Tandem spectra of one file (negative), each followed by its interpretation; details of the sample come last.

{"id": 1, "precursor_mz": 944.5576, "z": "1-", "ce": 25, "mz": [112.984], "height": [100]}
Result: Composition C50H84NNaO12P-; not identified further. This ion alone may not settle the call. Observed at 528 s.
Assigned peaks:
  m/z 112.984 C2H2NaO4-

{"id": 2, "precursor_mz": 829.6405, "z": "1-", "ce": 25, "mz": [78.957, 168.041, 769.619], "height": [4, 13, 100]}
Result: Level 3: SM 40:2;O2 | C45H89N2O6P | [M+HCOO]-. Observed at 673 s.
Assigned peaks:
  m/z 168.041 C4H11NO4P-
  m/z 769.619 C44H86N2O6P- loss of C2H4O2

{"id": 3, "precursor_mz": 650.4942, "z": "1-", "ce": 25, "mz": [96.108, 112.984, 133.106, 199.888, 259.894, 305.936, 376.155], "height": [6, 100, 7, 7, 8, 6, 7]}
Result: Composition C36H69NNaO7-; not identified further. This ion alone may not settle the call. Observed at 620 s.
Assigned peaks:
  m/z 112.984 C2H2NaO4-

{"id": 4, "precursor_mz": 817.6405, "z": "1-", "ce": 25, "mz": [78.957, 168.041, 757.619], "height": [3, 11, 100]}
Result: Level 3: SM 39:1;O2 | C44H89N2O6P | [M+HCOO]-. Sum composition; the individual chains are not resolved. Observed at 714 s.
Assigned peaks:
  m/z 168.041 C4H11NO4P-
  m/z 757.619 C43H86N2O6P- loss of C2H4O2

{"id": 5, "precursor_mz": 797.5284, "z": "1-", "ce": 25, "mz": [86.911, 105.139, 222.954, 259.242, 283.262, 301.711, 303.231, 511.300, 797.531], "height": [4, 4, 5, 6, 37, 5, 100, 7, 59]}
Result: Likely formula C44H79O10P ([M-H]-, ion C44H78O10P-). Likely class: Glycerophospholipids. Observed at 557 s.
Assigned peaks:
  m/z 259.242 C19H31-
  m/z 283.262 C18H35O2-
  m/z 303.231 C20H31O2-
  m/z 511.300 C24H48O9P-
  m/z 797.531 precursor

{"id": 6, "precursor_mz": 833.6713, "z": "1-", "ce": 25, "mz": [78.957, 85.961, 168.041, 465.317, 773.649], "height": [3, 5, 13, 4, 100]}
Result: Lipid: SM 40:0;O2 (C45H93N2O6P, [M+HCOO]-). Observed at 773 s.
Assigned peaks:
  m/z 168.041 C4H11NO4P-
  m/z 773.649 C44H90N2O6P- loss of C2H4O2

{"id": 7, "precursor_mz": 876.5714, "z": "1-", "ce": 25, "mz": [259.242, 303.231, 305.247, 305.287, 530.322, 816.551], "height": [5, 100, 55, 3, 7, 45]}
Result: Head-group and chain ions give phosphatidylcholine: PC 20:3_20:4, C48H82NO8P, [M+HCOO]-. Observed at 508 s.
Assigned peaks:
  m/z 259.242 C19H31-
  m/z 303.231 C20H31O2-
  m/z 305.247 C20H33O2-
  m/z 530.322 C27H49NO7P-
  m/z 816.551 C47H79NO8P- loss of C2H4O2

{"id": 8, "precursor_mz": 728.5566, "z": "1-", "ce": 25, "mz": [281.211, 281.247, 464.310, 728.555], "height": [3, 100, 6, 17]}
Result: Likely formula C41H80NO7P ([M-H]-, ion C41H79NO7P-). Likely class: Glycerophospholipids. Observed at 735 s.
Assigned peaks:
  m/z 281.247 C18H33O2-
  m/z 464.310 C23H47NO6P-
  m/z 728.555 precursor

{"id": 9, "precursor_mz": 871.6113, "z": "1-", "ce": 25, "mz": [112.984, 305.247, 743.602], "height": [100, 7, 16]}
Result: Composition C45H89N2NaO10P-; not identified further. This ion alone may not settle the call. Observed at 678 s.
Assigned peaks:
  m/z 112.984 C2H2NaO4-
  m/z 743.602 C42H84N2O6P-

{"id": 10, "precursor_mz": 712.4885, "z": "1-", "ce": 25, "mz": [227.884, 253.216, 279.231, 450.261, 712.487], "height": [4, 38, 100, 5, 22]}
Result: Likely formula C39H72NO8P ([M-H]-, ion C39H71NO8P-). Likely class: Glycerophospholipids. Observed at 509 s.
Assigned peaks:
  m/z 253.216 C16H29O2-
  m/z 279.231 C18H31O2-
  m/z 712.487 precursor

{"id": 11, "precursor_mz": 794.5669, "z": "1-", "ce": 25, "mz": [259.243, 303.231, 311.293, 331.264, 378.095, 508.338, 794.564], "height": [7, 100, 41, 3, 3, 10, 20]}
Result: Likely formula C45H82NO8P ([M-H]-, ion C45H81NO8P-). Likely class: Glycerophospholipids. Observed at 700 s.
Assigned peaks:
  m/z 303.231 C20H31O2-
  m/z 311.293 C20H39O2-
  m/z 508.338 C25H51NO7P-
  m/z 794.564 precursor

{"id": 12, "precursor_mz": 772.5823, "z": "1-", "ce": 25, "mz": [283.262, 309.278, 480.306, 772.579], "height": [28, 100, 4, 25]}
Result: Likely formula C43H84NO8P ([M-H]-, ion C43H83NO8P-). Likely class: Glycerophospholipids. Observed at 760 s.
Assigned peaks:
  m/z 283.262 C18H35O2-
  m/z 309.278 C20H37O2-
  m/z 480.306 C23H47NO7P-
  m/z 772.579 precursor

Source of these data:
Species: Mus musculus
Mass spectrometer: Thermo Q Exactive Plus Orbitrap
Sample metadata: genotype: LBP overexpression knock-in (LBP KI/KI); method: negative mode, reversed phase C18; material: liver; time: 16 weeks; treatment: high-fat diet; chromatography: Reversed phase; ACQUITY UPLC CSH C18 (100 x 2.1mm,1.7um)
Data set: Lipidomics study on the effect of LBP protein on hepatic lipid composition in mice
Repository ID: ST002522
